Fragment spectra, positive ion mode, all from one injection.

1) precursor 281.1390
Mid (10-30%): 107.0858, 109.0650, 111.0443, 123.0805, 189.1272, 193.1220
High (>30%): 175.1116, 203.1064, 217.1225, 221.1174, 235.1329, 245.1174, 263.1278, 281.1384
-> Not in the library, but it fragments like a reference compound (CC(C(=O)O)=C1CCC2(C)CCC(O)C(C)C2C1=O) offset by +13.9793 = +O -H2. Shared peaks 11, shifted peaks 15. Likely C15H20O5, observed as [M+H]+. The scaffold is a hypothesis. Elutes at 4.5 min.
Assigned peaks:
107.0858: C8H11+ (loss of C7H10O5)
109.0650: C7H9O+ (loss of C8H12O4)
111.0443: C6H7O2+ (loss of C9H14O3)
123.0805: C8H11O+ (loss of C7H10O4)
175.1116: C12H15O+ (loss of C3H6O4)
189.1272: C13H17O+ (loss of C2H4O4)
203.1064: C13H15O2+ (loss of C2H6O3)
217.1225: C14H17O2+ (loss of CH2O2 + H2O)
221.1174: C13H17O3+ (loss of C2H4O2)
235.1329: C14H19O3+ (loss of CH2O2)
245.1174: C15H17O3+ (loss of 2 H2O)
263.1278: C15H19O4+ (loss of H2O)
281.1384: C15H21O5+ (precursor)

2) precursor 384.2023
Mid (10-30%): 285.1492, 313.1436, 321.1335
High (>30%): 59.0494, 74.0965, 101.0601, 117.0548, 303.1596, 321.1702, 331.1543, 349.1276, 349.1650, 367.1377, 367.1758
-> The ion is C19H30NO7+. Estimated probability 0.99. Elutes at 4.5 min.
Assigned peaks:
59.0494: C3H7O+
101.0601: C5H9O2+
117.0548: C5H9O3+
285.1492: C18H21O3+ (loss of CH9NO4)
303.1596: C18H23O4+ (loss of CH7NO3)
313.1436: C19H21O4+ (loss of H9NO3)
321.1335: C17H21O6+ (loss of C2H9NO)
321.1702: C18H25O5+ (loss of CH5NO2)
331.1543: C19H23O5+ (loss of 2 H2O + NH3)
349.1650: C19H25O6+ (loss of H2O + NH3)
367.1758: C19H27O7+ (loss of NH3)

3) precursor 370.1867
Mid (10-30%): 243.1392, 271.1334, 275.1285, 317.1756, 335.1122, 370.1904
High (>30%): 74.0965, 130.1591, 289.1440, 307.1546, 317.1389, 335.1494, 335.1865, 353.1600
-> The ion is C18H28NO7+. Estimated probability 0.99. Elutes at 4.5 min.
Assigned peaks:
243.1392: C16H19O2+ (loss of C2H9NO5)
271.1334: C17H19O3+ (loss of CH9NO4)
275.1285: C16H19O4+ (loss of C2H9NO3)
289.1440: C17H21O4+ (loss of CH7NO3)
307.1546: C17H23O5+ (loss of CH5NO2)
317.1389: C18H21O5+ (loss of 2 H2O + NH3)
335.1494: C18H23O6+ (loss of H2O + NH3)
353.1600: C18H25O7+ (loss of NH3)
370.1904: C18H28NO7+ (precursor)

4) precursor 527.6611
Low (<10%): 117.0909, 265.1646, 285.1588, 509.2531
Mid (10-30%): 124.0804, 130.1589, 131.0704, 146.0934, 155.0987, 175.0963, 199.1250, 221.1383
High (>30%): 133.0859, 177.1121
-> Unassigned. Elutes at 4.5 min.

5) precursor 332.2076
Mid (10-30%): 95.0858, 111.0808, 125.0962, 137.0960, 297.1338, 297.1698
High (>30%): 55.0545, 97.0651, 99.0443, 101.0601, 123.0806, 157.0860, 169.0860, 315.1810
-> The ion is C16H30NO6+. Estimated probability 0.93. Elutes at 4.5 min.
Assigned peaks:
55.0545: C4H7+
95.0858: C7H11+
97.0651: C6H9O+
99.0443: C5H7O2+
101.0601: C5H9O2+
111.0808: C7H11O+
123.0806: C8H11O+
125.0962: C8H13O+
137.0960: C9H13O+ (loss of C7H17NO5)
157.0860: C8H13O3+ (loss of C8H17NO3)
169.0860: C9H13O3+ (loss of C7H17NO3)
297.1698: C16H25O5+ (loss of H2O + NH3)
315.1810: C16H27O6+ (loss of NH3)

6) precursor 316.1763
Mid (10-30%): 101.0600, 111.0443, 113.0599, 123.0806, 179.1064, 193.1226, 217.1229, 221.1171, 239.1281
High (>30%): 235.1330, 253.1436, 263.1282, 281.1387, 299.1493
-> The ion is C15H26NO6+. Estimated probability 1.00. Elutes at 4.5 min.
Assigned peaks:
101.0600: C5H9O2+
111.0443: C6H7O2+
113.0599: C6H9O2+
123.0806: C8H11O+ (loss of C7H15NO5)
179.1064: C11H15O2+ (loss of C4H11NO4)
193.1226: C12H17O2+ (loss of C3H9NO4)
217.1229: C14H17O2+ (loss of CH9NO4)
221.1171: C13H17O3+ (loss of C2H9NO3)
235.1330: C14H19O3+ (loss of CH7NO3)
239.1281: C13H19O4+ (loss of C2H7NO2)
253.1436: C14H21O4+ (loss of CH5NO2)
263.1282: C15H19O4+ (loss of 2 H2O + NH3)
281.1387: C15H21O5+ (loss of H2O + NH3)
299.1493: C15H23O6+ (loss of NH3)

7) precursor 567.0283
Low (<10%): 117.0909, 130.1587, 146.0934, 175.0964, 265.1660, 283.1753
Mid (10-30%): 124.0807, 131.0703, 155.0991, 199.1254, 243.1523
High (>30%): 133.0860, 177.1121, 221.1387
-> Unassigned. Elutes at 4.5 min.

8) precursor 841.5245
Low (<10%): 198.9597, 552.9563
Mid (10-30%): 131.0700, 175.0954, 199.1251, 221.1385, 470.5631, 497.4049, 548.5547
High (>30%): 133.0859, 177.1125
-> No annotation. Elutes at 4.5 min.

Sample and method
Species named by the depositors: Cyanobacteria
Instrument: Q Exactive
Preparation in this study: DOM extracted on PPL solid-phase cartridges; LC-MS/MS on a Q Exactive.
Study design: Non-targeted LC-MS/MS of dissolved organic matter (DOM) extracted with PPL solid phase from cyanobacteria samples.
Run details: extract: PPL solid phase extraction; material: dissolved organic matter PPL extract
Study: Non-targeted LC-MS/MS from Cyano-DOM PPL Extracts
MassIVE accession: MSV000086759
